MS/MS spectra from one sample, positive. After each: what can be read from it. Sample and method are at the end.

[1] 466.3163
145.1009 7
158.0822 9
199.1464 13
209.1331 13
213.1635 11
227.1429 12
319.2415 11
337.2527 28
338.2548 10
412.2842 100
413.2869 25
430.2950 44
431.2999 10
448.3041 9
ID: C26H43NO6, seen as [M+H]+. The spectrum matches glycocholic acid, CC(CCC(O)=NCC(=O)O)C1CCC2C3C(O)CC4CC(O)CCC4(C)C3CC(O)C12C (MSI level 2). Class: Lipids and lipid-like molecules > Steroids and steroid derivatives. tR 3.0 min.
Fragment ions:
448.3041 = C26H42NO5+
430.2950 = C26H40NO4+
412.2842 = C26H38NO3+
337.2527 = C24H33O+
319.2415 = C24H31+
227.1429 = C16H19O+
213.1635 = C16H21+
209.1331 = C16H17+
158.0822 = C7H12NO3+ (*C(C)CCC(O)=NCC(=O)O)

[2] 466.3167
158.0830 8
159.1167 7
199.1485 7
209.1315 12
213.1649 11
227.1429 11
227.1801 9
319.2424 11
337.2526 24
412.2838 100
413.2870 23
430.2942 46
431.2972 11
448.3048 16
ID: [M+H]+ of glycocholic acid (C26H43NO6); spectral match. CC(CCC(O)=NCC(=O)O)C1CCC2C3C(O)CC4CC(O)CCC4(C)C3CC(O)C12C. Compound class: Lipids and lipid-like molecules / Steroids and steroid derivatives. tR 3.1 min.
Fragment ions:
448.3048 = C26H42NO5+
430.2942 = C26H40NO4+
412.2838 = C26H38NO3+
337.2526 = C24H33O+
319.2424 = C24H31+
227.1801 = C17H23+
227.1429 = C16H19O+
213.1649 = C16H21+
209.1315 = C16H17+
199.1485 = C15H19+
159.1167 = C12H15+

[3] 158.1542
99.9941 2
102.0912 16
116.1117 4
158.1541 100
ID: Ion C9H20NO+, likely [M+H]+ of C9H19NO; structure open. (p = 0.91). tR 3.3 min.
Structure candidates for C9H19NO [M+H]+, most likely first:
N-(2-methylpropyl)pentanamide, CCCCC(=O)NCC(C)C 0.14
N,6-dimethylheptanamide, CNC(=O)CCCCC(C)C 0.03
not listed 0.83
Fragment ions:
158.1541 = precursor
102.0912 = C5H12NO+

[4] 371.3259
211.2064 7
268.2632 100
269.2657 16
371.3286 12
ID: The ion is C21H43N2O3+. (p = 0.99). tR 3.8 min.
Fragment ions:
371.3286 = precursor
268.2632 = C17H34NO+
211.2064 = C14H27O+

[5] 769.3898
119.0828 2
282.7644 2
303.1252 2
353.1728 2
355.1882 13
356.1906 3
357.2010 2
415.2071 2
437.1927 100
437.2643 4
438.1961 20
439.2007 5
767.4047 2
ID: Unknown. tR 3.9 min.

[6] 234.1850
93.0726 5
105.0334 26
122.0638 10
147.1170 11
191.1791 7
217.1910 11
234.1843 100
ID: The ion is C15H24NO+. Class: Benzene and substituted derivatives. (p = 0.95). tR 4.5 min.
Fragment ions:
234.1843 = precursor
191.1791 = C14H23+
147.1170 = C11H15+
105.0334 = C7H5O+

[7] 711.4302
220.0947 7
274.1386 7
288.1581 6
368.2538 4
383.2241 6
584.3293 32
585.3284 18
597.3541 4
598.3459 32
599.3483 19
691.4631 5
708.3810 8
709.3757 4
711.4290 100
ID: Ion C37H60N4NaO8+, likely [M+Na]+ of C37H60N4O8; structure open. Class: Peptidomimetics. (p = 0.96). tR 5.9 min.
Fragment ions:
711.4290 = precursor
220.0947 = C10H15NNaO3+

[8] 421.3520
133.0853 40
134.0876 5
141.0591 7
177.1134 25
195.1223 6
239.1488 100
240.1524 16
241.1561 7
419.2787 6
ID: Ion C23H49O6+, likely [M+H]+ of C23H48O6; structure open. Class: Organooxygen compounds. (p = 0.92). tR 7.1 min.
Structure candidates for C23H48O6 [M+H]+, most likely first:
2-[2-[2-[2-(2-tridecoxyethoxy)ethoxy]ethoxy]ethoxy]ethanol, CCCCCCCCCCCCCOCCOCCOCCOCCOCCO 0.46
CC(C)CC(C)CC(C)CC(C)COCCOCCOCCOCCOCCO 0.04
CC(C)CC(C)CCCC(C)CCOCCOCCOCCOCCOCCO 0.03
not listed 0.47
Fragment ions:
239.1488 = C10H23O6+
195.1223 = C8H19O5+

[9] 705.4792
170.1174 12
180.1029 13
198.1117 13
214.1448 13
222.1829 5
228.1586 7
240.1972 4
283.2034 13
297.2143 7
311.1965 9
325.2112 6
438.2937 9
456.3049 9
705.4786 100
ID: Ion C38H65N4O8+, likely [M+H]+ of C38H64N4O8; structure open. Class: Peptidomimetics. (p = 0.96). tR 7.2 min.
Fragment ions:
705.4786 = precursor
456.3049 = C23H42N3O6+
325.2112 = C17H29N2O4+
311.1965 = C16H27N2O4+
297.2143 = C11H29N4O5+
240.1972 = C14H26NO2+
228.1586 = C12H22NO3+
222.1829 = C12H22N4+•
214.1448 = C11H20NO3+
198.1117 = C10H16NO3+
180.1029 = C10H14NO2+
170.1174 = C9H16NO2+

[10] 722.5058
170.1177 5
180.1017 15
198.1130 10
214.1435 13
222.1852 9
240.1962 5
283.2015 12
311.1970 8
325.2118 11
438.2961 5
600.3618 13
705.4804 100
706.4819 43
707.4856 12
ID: Ion C38H68N5O8+, likely [M+NH4]+ of C38H64N4O8; structure open. Class: Peptidomimetics. (p = 0.99). tR 7.2 min.
Fragment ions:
705.4804 = C38H65N4O8+
438.2961 = C23H40N3O5+
325.2118 = C17H29N2O4+
311.1970 = C16H27N2O4+
283.2015 = C15H27N2O3+
240.1962 = C14H26NO2+
222.1852 = C14H24NO+
214.1435 = C11H20NO3+
198.1130 = C10H16NO3+
180.1017 = C10H14NO2+
170.1177 = C9H16NO2+

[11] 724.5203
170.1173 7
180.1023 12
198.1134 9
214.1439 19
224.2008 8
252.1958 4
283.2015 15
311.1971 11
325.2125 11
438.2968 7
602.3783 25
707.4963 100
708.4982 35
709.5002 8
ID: Ion C38H70N5O8+, likely [M+NH4]+ of C38H66N4O8; structure open. Class: Peptidomimetics. (p = 0.99). tR 7.8 min.
Fragment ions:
707.4963 = C38H67N4O8+
438.2968 = C23H40N3O5+
325.2125 = C17H29N2O4+
311.1971 = C16H27N2O4+
283.2015 = C15H27N2O3+
252.1958 = C15H26NO2+
224.2008 = C14H26NO+
214.1439 = C11H20NO3+
198.1134 = C10H16NO3+
180.1023 = C10H14NO2+
170.1173 = C9H16NO2+

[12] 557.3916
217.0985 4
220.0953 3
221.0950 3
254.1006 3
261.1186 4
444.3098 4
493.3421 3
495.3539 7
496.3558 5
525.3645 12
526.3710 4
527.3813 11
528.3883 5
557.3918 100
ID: Ion C31H54N2NaO5+, likely [M+Na]+ of C31H54N2O5; structure open. (p = 0.96). tR 8.0 min.
Structure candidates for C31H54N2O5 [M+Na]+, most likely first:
CCCCCCCCCC(C)=CC(CC=CCCC(=O)N(C)C(COC)C(=O)N1CCCC1C(C)=O)OC 0.33
not listed 0.67
Fragment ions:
557.3918 = precursor
528.3883 = C30H53N2NaO4+•
527.3813 = C30H52N2NaO4+
526.3710 = C30H51N2NaO4+•
525.3645 = C30H50N2NaO4+
495.3539 = C29H48N2NaO3+

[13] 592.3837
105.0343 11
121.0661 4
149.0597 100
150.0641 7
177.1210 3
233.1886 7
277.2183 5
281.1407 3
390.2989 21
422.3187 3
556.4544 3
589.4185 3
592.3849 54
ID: The ion is C33H54NO8+. Class: Benzene and substituted derivatives. (p = 1.00). tR 8.1 min.
Fragment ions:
592.3849 = precursor
390.2989 = C24H40NO3+
233.1886 = C16H25O+
149.0597 = C9H9O2+
105.0343 = C7H5O+

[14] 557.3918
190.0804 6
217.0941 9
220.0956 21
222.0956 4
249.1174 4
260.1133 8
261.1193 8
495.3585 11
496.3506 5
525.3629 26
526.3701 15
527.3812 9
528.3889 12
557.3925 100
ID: Ion C31H54N2NaO5+, likely [M+Na]+ of C31H54N2O5; structure open. (p = 0.97). tR 8.6 min.
Structure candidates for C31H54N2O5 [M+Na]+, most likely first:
CCCCCCCCCC(C)=CC(CC=CCCC(=O)N(C)C(COC)C(=O)N1CCCC1C(C)=O)OC 0.33
not listed 0.67
Fragment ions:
557.3925 = precursor
528.3889 = C30H53N2NaO4+•
527.3812 = C30H52N2NaO4+
525.3629 = C30H50N2NaO4+
496.3506 = C30H49NaO4+•
261.1193 = C12H18N2NaO3+
260.1133 = C12H17N2NaO3+•
217.0941 = C10H14N2NaO2+

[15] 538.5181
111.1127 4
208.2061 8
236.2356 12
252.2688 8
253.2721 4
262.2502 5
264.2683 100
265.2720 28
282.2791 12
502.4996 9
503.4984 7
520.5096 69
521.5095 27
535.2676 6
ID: Head-group and chain ions give ceramide: Cer 18:1;O2/16:0, C34H67NO3, [M+H]+. tR 9.0 min.
Fragment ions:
520.5096 = C34H66NO2+
502.4996 = C34H64NO+
282.2791 = C18H36NO+
264.2683 = C18H34N+
252.2688 = C17H34N+
236.2356 = C16H30N+
208.2061 = C14H26N+

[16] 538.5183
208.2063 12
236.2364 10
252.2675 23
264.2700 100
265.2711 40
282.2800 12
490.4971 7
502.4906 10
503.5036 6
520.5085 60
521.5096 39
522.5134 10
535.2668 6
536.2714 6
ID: [M+H]+ of Cer 18:1;O2/16:0, C34H67NO3 (rule-based lipid annotation). Double-bond positions are not determined. tR 9.0 min.
Fragment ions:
520.5085 = C34H66NO2+
490.4971 = C33H64NO+
282.2800 = C18H36NO+
264.2700 = C18H34N+
252.2675 = C17H34N+
236.2364 = C16H30N+
208.2063 = C14H26N+

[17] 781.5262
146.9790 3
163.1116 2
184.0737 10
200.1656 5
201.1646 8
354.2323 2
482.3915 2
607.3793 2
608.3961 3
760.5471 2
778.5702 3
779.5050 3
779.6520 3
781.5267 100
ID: No annotation. tR 9.0 min.

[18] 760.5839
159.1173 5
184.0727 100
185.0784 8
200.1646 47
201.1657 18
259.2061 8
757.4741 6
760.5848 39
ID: phosphatidylcholine; PC 34:1; C42H82NO8P; [M+H]+. tR 9.0 min.
Fragment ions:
760.5848 = precursor
259.2061 = C18H27O+
200.1646 = C11H22NO2+
184.0727 = C5H15NO4P+
159.1173 = C12H15+

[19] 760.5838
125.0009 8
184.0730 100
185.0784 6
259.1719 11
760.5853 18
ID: Ion C42H83NO8P+, likely [M+H]+ of C42H82NO8P; structure open. Class: Glycerophospholipids. (p = 0.96). tR 9.2 min.
Fragment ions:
760.5853 = precursor
184.0730 = C5H15NO4P+

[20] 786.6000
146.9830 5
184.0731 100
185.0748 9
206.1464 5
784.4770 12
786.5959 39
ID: The ion is C44H85NO8P+. Class: Glycerophospholipids. (p = 1.00). tR 9.3 min.
Fragment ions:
786.5959 = precursor
184.0731 = C5H15NO4P+
146.9830 = C4H4O4P+

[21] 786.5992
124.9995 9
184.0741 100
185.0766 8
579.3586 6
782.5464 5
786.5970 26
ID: Level 3: PC 36:2 | C44H84NO8P | [M+H]+. tR 9.3 min.
Fragment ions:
786.5970 = precursor
184.0741 = C5H15NO4P+
124.9995 = C2H6O4P+

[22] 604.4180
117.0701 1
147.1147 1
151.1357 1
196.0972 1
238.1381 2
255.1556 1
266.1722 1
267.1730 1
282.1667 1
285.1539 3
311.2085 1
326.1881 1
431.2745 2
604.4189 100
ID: Unknown. tR 9.4 min.

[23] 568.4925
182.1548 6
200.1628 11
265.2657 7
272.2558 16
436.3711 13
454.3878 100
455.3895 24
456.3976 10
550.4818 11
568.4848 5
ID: Best formula C34H65NO5 as [M+H]+; not identified further. tR 9.5 min.
Fragment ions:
550.4818 = C34H64NO4+
454.3878 = C27H52NO4+
436.3711 = C31H48O+•
182.1548 = C11H20NO+

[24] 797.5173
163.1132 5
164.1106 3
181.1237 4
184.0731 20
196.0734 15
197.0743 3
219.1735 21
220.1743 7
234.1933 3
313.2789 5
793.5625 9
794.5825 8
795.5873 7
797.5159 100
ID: No annotation. tR 9.7 min.

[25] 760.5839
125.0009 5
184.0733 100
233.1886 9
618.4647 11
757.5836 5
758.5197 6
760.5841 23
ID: phosphatidylcholine; PC 34:1; C42H82NO8P; [M+H]+. tR 9.7 min.
Fragment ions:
760.5841 = precursor
233.1886 = C16H25O+
184.0733 = C5H15NO4P+

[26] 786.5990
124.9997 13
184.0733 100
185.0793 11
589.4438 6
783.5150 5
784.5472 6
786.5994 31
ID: Level 3: PC 36:2 | C44H84NO8P | [M+H]+. tR 9.8 min.
Fragment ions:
786.5994 = precursor
184.0733 = C5H15NO4P+
124.9997 = C2H6O4P+

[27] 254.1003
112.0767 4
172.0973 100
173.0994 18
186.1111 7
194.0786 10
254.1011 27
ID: Ion C10H17NNaO5+, likely [M+Na]+ of C10H17NO5; structure open. Class: Carboxylic acids and derivatives. (p = 0.91). tR 10.5 min.
Structure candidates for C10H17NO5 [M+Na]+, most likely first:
2-[acetyl(2-acetyloxyethyl)amino]ethyl acetate, CC(=O)OCCN(CCOC(C)=O)C(C)=O 0.42
(2-acetamido-3-acetyloxybutyl) acetate, CC(=O)NC(COC(C)=O)C(C)OC(C)=O 0.04
CC(=O)OCC(COC(C)=O)N(C)C(C)=O (in silico) 0.03
not listed 0.51
Fragment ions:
254.1011 = precursor
194.0786 = C8H13NNaO3+
172.0973 = C8H14NO3+
112.0767 = C6H10NO+

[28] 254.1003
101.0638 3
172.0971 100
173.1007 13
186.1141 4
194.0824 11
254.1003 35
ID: Ion C10H17NNaO5+, likely [M+Na]+ of C10H17NO5; structure open. Class: Carboxylic acids and derivatives. (p = 0.91). tR 10.5 min.
Structure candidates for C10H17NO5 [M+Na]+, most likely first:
2-[acetyl(2-acetyloxyethyl)amino]ethyl acetate, CC(=O)OCCN(CCOC(C)=O)C(C)=O 0.42
(2-acetamido-3-acetyloxybutyl) acetate, CC(=O)NC(COC(C)=O)C(C)OC(C)=O 0.04
CC(=O)OCC(COC(C)=O)N(C)C(C)=O (in silico) 0.03
not listed 0.51
Fragment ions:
254.1003 = precursor
194.0824 = C10H12NO3+
172.0971 = C8H14NO3+

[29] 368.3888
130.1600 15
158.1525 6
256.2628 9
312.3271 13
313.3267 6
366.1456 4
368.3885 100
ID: Ion C24H50NO+, likely [M+H]+ of C24H49NO; structure open. Class: Fatty Acyls. (p = 0.97). tR 11.4 min.
Structure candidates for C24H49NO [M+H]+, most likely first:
N,N-dibutylhexadecanamide, CCCCCCCCCCCCCCCC(=O)N(CCCC)CCCC 0.29
CCCCCCCCCCCCCCCC(=O)N(CC(C)C)CC(C)C (in silico) 0.10
not listed 0.61
Fragment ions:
368.3885 = precursor
312.3271 = C20H42NO+
256.2628 = C16H34NO+
130.1600 = C8H20N+

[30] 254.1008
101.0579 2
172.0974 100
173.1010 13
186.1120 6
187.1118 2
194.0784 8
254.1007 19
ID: Ion C10H17NNaO5+, likely [M+Na]+ of C10H17NO5; structure open. Class: Carboxylic acids and derivatives. (p = 0.91). tR 11.6 min.
Structure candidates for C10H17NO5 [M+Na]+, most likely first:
2-[acetyl(2-acetyloxyethyl)amino]ethyl acetate, CC(=O)OCCN(CCOC(C)=O)C(C)=O 0.42
(2-acetamido-3-acetyloxybutyl) acetate, CC(=O)NC(COC(C)=O)C(C)OC(C)=O 0.04
CC(=O)OCC(COC(C)=O)N(C)C(C)=O (in silico) 0.03
not listed 0.51
Fragment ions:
254.1007 = precursor
194.0784 = C8H13NNaO3+
186.1120 = C9H16NO3+
172.0974 = C8H14NO3+

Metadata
Species: Cyanobacteria
Instrument: maXis
Study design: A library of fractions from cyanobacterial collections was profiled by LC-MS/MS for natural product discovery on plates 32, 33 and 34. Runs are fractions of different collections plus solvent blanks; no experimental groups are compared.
Project: Cyanobacteria Plate 32 33 34
Keywords: cyanobacterial extracts
